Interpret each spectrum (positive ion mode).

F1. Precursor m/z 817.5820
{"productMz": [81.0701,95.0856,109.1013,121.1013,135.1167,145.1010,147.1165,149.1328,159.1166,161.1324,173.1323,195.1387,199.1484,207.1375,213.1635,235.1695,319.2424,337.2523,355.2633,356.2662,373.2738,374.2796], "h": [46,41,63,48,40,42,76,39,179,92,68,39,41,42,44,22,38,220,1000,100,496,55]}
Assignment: Composition C48H81O10+; not identified further. Likely class: Steroids and steroid derivatives. (p = 1.00). It comes off at 4.6 min.
Possible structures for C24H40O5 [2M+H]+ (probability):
- Muricholic acid, CC(CCC(=O)O)C1CCC2C3C(O)C(O)C4CC(O)CCC4(C)C3CCC12C: 30%
- not listed: 70%
Fragment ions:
- m/z 81.0701 C6H9+
- m/z 95.0856 C7H11+
- m/z 109.1013 C8H13+
- m/z 121.1013 C9H13+
- m/z 135.1167 C10H15+
- m/z 145.1010 C11H13+
- m/z 147.1165 C11H15+
- m/z 159.1166 C12H15+
- m/z 161.1324 C12H17+
- m/z 173.1323 C13H17+
- m/z 199.1484 C15H19+
- m/z 207.1375 C13H19O2+
- m/z 213.1635 C16H21+
- m/z 337.2523 C24H33O+
- m/z 355.2633 C24H35O2+
- m/z 373.2738 C24H37O3+

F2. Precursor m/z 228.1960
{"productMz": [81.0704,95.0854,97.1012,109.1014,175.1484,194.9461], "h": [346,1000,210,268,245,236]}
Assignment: Composition C13H26NO2+; not identified further. (p = 1.00). It comes off at 4.7 min.
Fragment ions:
- m/z 81.0704 C6H9+
- m/z 95.0854 C7H11+
- m/z 97.1012 C7H13+
- m/z 109.1014 C8H13+
- m/z 175.1484 C13H19+ (2 H2O + NH3 lost)

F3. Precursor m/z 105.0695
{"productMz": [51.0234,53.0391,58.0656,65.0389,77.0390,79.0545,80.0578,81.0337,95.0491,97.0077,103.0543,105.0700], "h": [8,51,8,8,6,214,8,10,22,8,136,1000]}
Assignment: Composition C8H9+; not identified further. (p = 1.00). It comes off at 4.6 min.
Fragment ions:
- m/z 53.0391 C4H5+ (C4H4 lost)
- m/z 79.0545 C6H7+ (C2H2 lost)
- m/z 105.0700 C8H9+ (precursor)

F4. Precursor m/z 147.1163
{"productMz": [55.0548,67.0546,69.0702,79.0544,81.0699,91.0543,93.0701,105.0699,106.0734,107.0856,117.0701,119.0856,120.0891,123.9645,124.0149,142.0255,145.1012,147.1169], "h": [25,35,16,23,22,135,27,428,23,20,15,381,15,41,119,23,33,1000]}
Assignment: Composition C11H15+; not identified further. (p = 1.00). It comes off at 4.6 min.
Fragment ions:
- m/z 55.0548 C4H7+ (C7H8 lost)
- m/z 67.0546 C5H7+ (C6H8 lost)
- m/z 79.0544 C6H7+ (C5H8 lost)
- m/z 81.0699 C6H9+ (C5H6 lost)
- m/z 91.0543 C7H7+ (C4H8 lost)
- m/z 93.0701 C7H9+ (C4H6 lost)
- m/z 105.0699 C8H9+ (C3H6 lost)
- m/z 107.0856 C8H11+ (C3H4 lost)
- m/z 119.0856 C9H11+ (C2H4 lost)
- m/z 147.1169 C11H15+ (precursor)

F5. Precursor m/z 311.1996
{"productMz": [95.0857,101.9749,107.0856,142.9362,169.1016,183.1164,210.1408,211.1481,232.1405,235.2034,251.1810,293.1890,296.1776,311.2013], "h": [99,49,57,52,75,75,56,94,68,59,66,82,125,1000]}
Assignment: Level 4: C21H26O2 | [M+H]+. It comes off at 4.6 min.
Fragment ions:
- m/z 95.0857 C7H11+
- m/z 107.0856 C8H11+
- m/z 169.1016 C13H13+
- m/z 183.1164 C14H15+
- m/z 210.1408 C16H18+•
- m/z 211.1481 C16H19+
- m/z 293.1890 C21H25O+ (H2O lost)
- m/z 296.1776 C20H24O2+•
- m/z 311.2013 C21H27O2+ (precursor)

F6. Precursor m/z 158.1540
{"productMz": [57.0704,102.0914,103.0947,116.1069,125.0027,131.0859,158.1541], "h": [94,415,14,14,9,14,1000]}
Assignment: C9H20NO+; most likely C9H19NO as [M+H]+. No structure assigned. (p = 0.98). It comes off at 4.6 min.
Fragment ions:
- m/z 57.0704 C4H9+
- m/z 102.0914 C5H12NO+ (C4H8 lost)
- m/z 158.1541 C9H20NO+ (precursor)

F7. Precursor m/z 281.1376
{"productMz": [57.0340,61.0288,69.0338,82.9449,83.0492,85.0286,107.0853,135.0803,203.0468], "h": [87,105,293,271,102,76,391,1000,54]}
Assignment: Composition C15H21O5+; not identified further. (p = 1.00). It comes off at 5.6 min.
Possible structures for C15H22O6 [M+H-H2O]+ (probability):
- Cc1ccc(C2OC(CO)C(O)C(C(O)CO)O2)cc1C: 27%
- Cc1ccc(C2OCC(O)C(C(O)C(O)CO)O2)cc1C: 9%
- Cc1ccc(C2OCC(O)C(C(O)C(O)CO)O2)c(C)c1: 7%
- not listed: 57%
Fragment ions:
- m/z 57.0340 C3H5O+
- m/z 61.0288 C2H5O2+
- m/z 69.0338 C4H5O+
- m/z 83.0492 C5H7O+
- m/z 85.0286 C4H5O2+
- m/z 107.0853 C8H11+
- m/z 135.0803 C9H11O+

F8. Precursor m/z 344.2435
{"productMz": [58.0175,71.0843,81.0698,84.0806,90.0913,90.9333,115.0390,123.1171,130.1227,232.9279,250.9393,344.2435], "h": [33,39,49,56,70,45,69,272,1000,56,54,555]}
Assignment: C18H34NO5+; most likely C18H33NO5 as [M+H]+. No structure assigned. (p = 0.92). It comes off at 3.0 min.
Fragment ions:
- m/z 81.0698 C6H9+
- m/z 84.0806 C5H10N+
- m/z 90.0913 C4H12NO+
- m/z 115.0390 C5H7O3+
- m/z 123.1171 C9H15+
- m/z 130.1227 C7H16NO+
- m/z 344.2435 C18H34NO5+ (precursor)

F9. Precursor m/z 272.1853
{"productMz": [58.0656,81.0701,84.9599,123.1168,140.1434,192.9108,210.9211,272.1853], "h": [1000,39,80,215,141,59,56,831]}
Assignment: C14H26NO4+; most likely C14H25NO4 as [M+H]+. No structure assigned. Likely class: Fatty Acyls. (p = 0.96). It comes off at 2.2 min.
Possible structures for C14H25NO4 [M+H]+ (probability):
- COC(=O)CCC(=O)OC1CC(C)(C)NC(C)(C)C1: 25%
- CC1(C)CC(OC(=O)CCCC(=O)O)CC(C)(C)N1: 23%
- CC(CC(=O)OC1CC(C)(C)NC(C)(C)C1)C(=O)O: 4%
- not listed: 48%
Fragment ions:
- m/z 58.0656 C3H8N+
- m/z 123.1168 C9H15+
- m/z 140.1434 C9H18N+
- m/z 272.1853 C14H26NO4+ (precursor)

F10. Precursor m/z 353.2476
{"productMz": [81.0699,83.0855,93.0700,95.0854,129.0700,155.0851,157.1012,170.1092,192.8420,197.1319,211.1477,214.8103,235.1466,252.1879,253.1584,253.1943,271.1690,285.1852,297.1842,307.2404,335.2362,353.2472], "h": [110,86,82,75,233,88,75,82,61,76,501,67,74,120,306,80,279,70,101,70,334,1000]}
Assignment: Composition C24H33O2+; not identified further. Likely class: Steroids and steroid derivatives. (p = 0.94). It comes off at 4.3 min.
Fragment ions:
- m/z 81.0699 C6H9+
- m/z 83.0855 C6H11+
- m/z 93.0700 C7H9+
- m/z 95.0854 C7H11+
- m/z 129.0700 C10H9+
- m/z 155.0851 C12H11+
- m/z 157.1012 C12H13+
- m/z 170.1092 C13H14+•
- m/z 197.1319 C15H17+
- m/z 211.1477 C16H19+
- m/z 252.1879 C19H24+•
- m/z 253.1584 C18H21O+
- m/z 253.1943 C19H25+
- m/z 271.1690 C18H23O2+ (C6H10 lost)
- m/z 285.1852 C19H25O2+ (C5H8 lost)
- m/z 297.1842 C20H25O2+ (C4H8 lost)
- m/z 335.2362 C24H31O+ (H2O lost)
- m/z 353.2472 C24H33O2+ (precursor)

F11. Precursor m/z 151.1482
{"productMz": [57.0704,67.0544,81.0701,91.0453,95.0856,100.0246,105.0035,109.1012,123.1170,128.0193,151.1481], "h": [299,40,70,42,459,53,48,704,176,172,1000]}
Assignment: Composition C11H19+; not identified further. (p = 1.00). It comes off at 4.8 min.
Fragment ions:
- m/z 57.0704 C4H9+ (C7H10 lost)
- m/z 67.0544 C5H7+ (C6H12 lost)
- m/z 81.0701 C6H9+ (C5H10 lost)
- m/z 95.0856 C7H11+ (C4H8 lost)
- m/z 109.1012 C8H13+ (C3H6 lost)
- m/z 123.1170 C9H15+ (C2H4 lost)
- m/z 151.1481 C11H19+ (precursor)

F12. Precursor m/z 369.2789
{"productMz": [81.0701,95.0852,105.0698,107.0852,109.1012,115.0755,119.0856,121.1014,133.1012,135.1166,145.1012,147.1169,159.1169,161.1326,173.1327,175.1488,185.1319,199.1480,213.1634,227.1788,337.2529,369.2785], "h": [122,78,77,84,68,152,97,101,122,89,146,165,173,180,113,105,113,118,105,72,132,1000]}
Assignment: Composition C25H37O2+; not identified further. Likely class: Steroids and steroid derivatives. (p = 1.00). It comes off at 5.4 min.
Fragment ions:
- m/z 81.0701 C6H9+
- m/z 95.0852 C7H11+
- m/z 105.0698 C8H9+
- m/z 107.0852 C8H11+
- m/z 109.1012 C8H13+
- m/z 115.0755 C6H11O2+
- m/z 119.0856 C9H11+
- m/z 121.1014 C9H13+
- m/z 133.1012 C10H13+
- m/z 135.1166 C10H15+
- m/z 145.1012 C11H13+
- m/z 147.1169 C11H15+
- m/z 159.1169 C12H15+
- m/z 161.1326 C12H17+
- m/z 173.1327 C13H17+
- m/z 175.1488 C13H19+
- m/z 185.1319 C14H17+
- m/z 199.1480 C15H19+
- m/z 213.1634 C16H21+
- m/z 227.1788 C17H23+
- m/z 337.2529 C24H33O+ (CH4O lost)
- m/z 369.2785 C25H37O2+ (precursor)

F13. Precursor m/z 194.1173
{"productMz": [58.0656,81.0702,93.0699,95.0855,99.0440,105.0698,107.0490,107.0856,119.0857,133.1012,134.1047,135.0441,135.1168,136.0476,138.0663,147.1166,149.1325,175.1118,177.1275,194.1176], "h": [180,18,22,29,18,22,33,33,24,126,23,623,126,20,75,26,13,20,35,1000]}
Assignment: Composition C11H16NO2+; not identified further. (p = 1.00). It comes off at 4.6 min.
Possible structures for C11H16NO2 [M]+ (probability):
- (4-carboxyphenyl)methyl-trimethylazanium, C[N+](C)(C)Cc1ccc(C(=O)O)cc1: 30%
- not listed: 70%
Fragment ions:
- m/z 58.0656 C3H8N+
- m/z 95.0855 C7H11+ (C4H5NO2 lost)
- m/z 107.0490 C7H7O+ (C4H9NO lost)
- m/z 107.0856 C8H11+ (C3H5NO2 lost)
- m/z 133.1012 C10H13+ (CH3NO2 lost)
- m/z 135.0441 C8H7O2+ (C3H9N lost)
- m/z 135.1168 C10H15+ (CHNO2 lost)
- m/z 194.1176 C11H16NO2+ (precursor)

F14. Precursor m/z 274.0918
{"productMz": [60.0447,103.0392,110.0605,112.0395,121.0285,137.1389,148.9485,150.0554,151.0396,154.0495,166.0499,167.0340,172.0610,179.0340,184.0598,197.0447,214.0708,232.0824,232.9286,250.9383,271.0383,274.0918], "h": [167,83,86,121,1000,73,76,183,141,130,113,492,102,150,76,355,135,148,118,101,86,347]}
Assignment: Composition C11H16NO7+; not identified further. Likely class: Organooxygen compounds. (p = 1.00). It comes off at 0.2 min.
Fragment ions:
- m/z 60.0447 C2H6NO+
- m/z 103.0392 C4H7O3+
- m/z 110.0605 C6H8NO+
- m/z 112.0395 C5H6NO2+
- m/z 121.0285 C7H5O2+
- m/z 150.0554 C8H8NO2+
- m/z 151.0396 C8H7O3+
- m/z 154.0495 C7H8NO3+
- m/z 166.0499 C8H8NO3+
- m/z 167.0340 C8H7O4+
- m/z 172.0610 C7H10NO4+
- m/z 179.0340 C9H7O4+ (C2H9NO3 lost)
- m/z 184.0598 C8H10NO4+ (C3H6O3 lost)
- m/z 197.0447 C9H9O5+ (C2H7NO2 lost)
- m/z 214.0708 C9H12NO5+ (C2H4O2 lost)
- m/z 232.0824 C9H14NO6+ (C2H2O lost)
- m/z 274.0918 C11H16NO7+ (precursor)

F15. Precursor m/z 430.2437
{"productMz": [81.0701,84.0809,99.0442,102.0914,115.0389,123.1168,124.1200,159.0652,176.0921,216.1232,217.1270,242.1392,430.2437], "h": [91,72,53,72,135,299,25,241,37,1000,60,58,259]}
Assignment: Composition C21H36NO8+; not identified further. Likely class: Carboxylic acids and derivatives. (p = 0.99). It comes off at 3.1 min.
Fragment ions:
- m/z 81.0701 C6H9+
- m/z 84.0809 C5H10N+
- m/z 99.0442 C5H7O2+
- m/z 102.0914 C5H12NO+
- m/z 115.0389 C5H7O3+
- m/z 123.1168 C9H15+
- m/z 159.0652 C7H11O4+
- m/z 216.1232 C10H18NO4+
- m/z 242.1392 C12H20NO4+
- m/z 430.2437 C21H36NO8+ (precursor)

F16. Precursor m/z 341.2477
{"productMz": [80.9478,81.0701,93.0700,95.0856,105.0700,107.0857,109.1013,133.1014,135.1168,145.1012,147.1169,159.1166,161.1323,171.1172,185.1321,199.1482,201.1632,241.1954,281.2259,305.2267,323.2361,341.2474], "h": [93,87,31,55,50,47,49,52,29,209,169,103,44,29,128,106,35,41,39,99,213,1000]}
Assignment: C23H33O2+; most likely C23H36O4 as [M+H-2H2O]+. No structure assigned. (p = 0.77). It comes off at 4.2 min.
Possible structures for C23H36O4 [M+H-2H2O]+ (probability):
- CC(CC(=O)O)C1CCC2C3C=CC4CC(O)CCC4(C)C3CC(O)C12C: 8%
- CC(CC(=O)O)C1C=CC2C3C(O)CC4CC(O)CCC4(C)C3CCC12C (in silico): 3%
- not listed: 89%
Fragment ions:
- m/z 81.0701 C6H9+
- m/z 93.0700 C7H9+
- m/z 95.0856 C7H11+
- m/z 105.0700 C8H9+
- m/z 107.0857 C8H11+
- m/z 109.1013 C8H13+
- m/z 133.1014 C10H13+
- m/z 135.1168 C10H15+
- m/z 145.1012 C11H13+
- m/z 147.1169 C11H15+
- m/z 159.1166 C12H15+
- m/z 161.1323 C12H17+
- m/z 171.1172 C13H15+
- m/z 185.1321 C14H17+
- m/z 199.1482 C15H19+
- m/z 201.1632 C15H21+
- m/z 241.1954 C18H25+
- m/z 281.2259 C21H29+ (C2H4O2 lost)
- m/z 305.2267 C23H29+ (2 H2O lost)
- m/z 323.2361 C23H31O+ (H2O lost)
- m/z 341.2474 C23H33O2+ (precursor)

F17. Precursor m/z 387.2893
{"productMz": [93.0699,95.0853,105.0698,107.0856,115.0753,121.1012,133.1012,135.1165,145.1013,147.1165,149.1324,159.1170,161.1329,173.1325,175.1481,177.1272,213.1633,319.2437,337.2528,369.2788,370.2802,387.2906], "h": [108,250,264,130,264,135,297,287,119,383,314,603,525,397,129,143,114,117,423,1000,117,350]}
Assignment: Composition C25H39O3+; not identified further. Likely class: Steroids and steroid derivatives. (p = 1.00). It comes off at 5.4 min.
Fragment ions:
- m/z 93.0699 C7H9+
- m/z 95.0853 C7H11+
- m/z 105.0698 C8H9+
- m/z 107.0856 C8H11+
- m/z 115.0753 C6H11O2+
- m/z 121.1012 C9H13+
- m/z 133.1012 C10H13+
- m/z 135.1165 C10H15+
- m/z 145.1013 C11H13+
- m/z 147.1165 C11H15+
- m/z 149.1324 C11H17+
- m/z 159.1170 C12H15+
- m/z 161.1329 C12H17+
- m/z 173.1325 C13H17+
- m/z 175.1481 C13H19+
- m/z 177.1272 C12H17O+
- m/z 213.1633 C16H21+
- m/z 337.2528 C24H33O+ (CH6O2 lost)
- m/z 369.2788 C25H37O2+ (H2O lost)
- m/z 387.2906 C25H39O3+ (precursor)

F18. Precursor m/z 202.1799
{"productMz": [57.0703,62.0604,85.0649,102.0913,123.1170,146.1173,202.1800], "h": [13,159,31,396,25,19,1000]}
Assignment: 4-Hydroxy-1-(2-hydroxyethyl)-2,2,6,6-tetramethylpiperidine, C11H23NO2, [M+H]+, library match (level 2). SMILES CC1(C)CC(O)CC(C)(C)N1CCO. It comes off at 0.3 min.
Fragment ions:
- m/z 62.0604 C2H8NO+
- m/z 85.0649 C5H9O+
- m/z 102.0913 C5H12NO+
- m/z 123.1170 C9H15+ (C2H9NO2 lost)
- m/z 146.1173 C7H16NO2+ (C4H8 lost)
- m/z 202.1800 C11H24NO2+ (precursor)

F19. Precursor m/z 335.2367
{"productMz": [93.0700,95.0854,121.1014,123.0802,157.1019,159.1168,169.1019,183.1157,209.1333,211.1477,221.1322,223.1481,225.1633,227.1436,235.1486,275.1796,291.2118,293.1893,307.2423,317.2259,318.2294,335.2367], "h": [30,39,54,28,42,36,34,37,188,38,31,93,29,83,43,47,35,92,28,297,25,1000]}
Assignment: Best ion formula, uncertain: C24H31O+. May be an in-source fragment. (p = 0.83). It comes off at 4.6 min.
Fragment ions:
- m/z 93.0700 C7H9+
- m/z 95.0854 C7H11+
- m/z 121.1014 C9H13+
- m/z 123.0802 C8H11O+
- m/z 157.1019 C12H13+
- m/z 159.1168 C12H15+
- m/z 169.1019 C13H13+
- m/z 209.1333 C16H17+
- m/z 211.1477 C16H19+
- m/z 221.1322 C17H17+
- m/z 223.1481 C17H19+
- m/z 225.1633 C17H21+
- m/z 227.1436 C16H19O+
- m/z 235.1486 C18H19+
- m/z 275.1796 C21H23+ (C3H8O lost)
- m/z 291.2118 C22H27+ (C2H4O lost)
- m/z 293.1893 C21H25O+ (C3H6 lost)
- m/z 307.2423 C23H31+ (CO lost)
- m/z 317.2259 C24H29+ (H2O lost)
- m/z 335.2367 C24H31O+ (precursor)

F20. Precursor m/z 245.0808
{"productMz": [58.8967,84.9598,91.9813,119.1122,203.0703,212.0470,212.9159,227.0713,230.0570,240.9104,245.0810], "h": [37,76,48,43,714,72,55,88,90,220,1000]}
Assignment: C14H13O4+; most likely C14H12O4 as [M+H]+. No structure assigned. (p = 0.96). It comes off at 3.8 min.
Fragment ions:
- m/z 203.0703 C12H11O3+ (C2H2O lost)
- m/z 212.0470 C13H8O3+•
- m/z 227.0713 C14H11O3+ (H2O lost)
- m/z 230.0570 C13H10O4+•
- m/z 245.0810 C14H13O4+ (precursor)

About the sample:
Acquired on: Q Exactive
Preparation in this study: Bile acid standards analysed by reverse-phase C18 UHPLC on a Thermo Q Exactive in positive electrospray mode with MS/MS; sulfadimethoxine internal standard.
Sample metadata: method: C18 reverse phase, positive ESI, Q Exactive; run type: standard
Study: ONR Primary Bile acids
Accession: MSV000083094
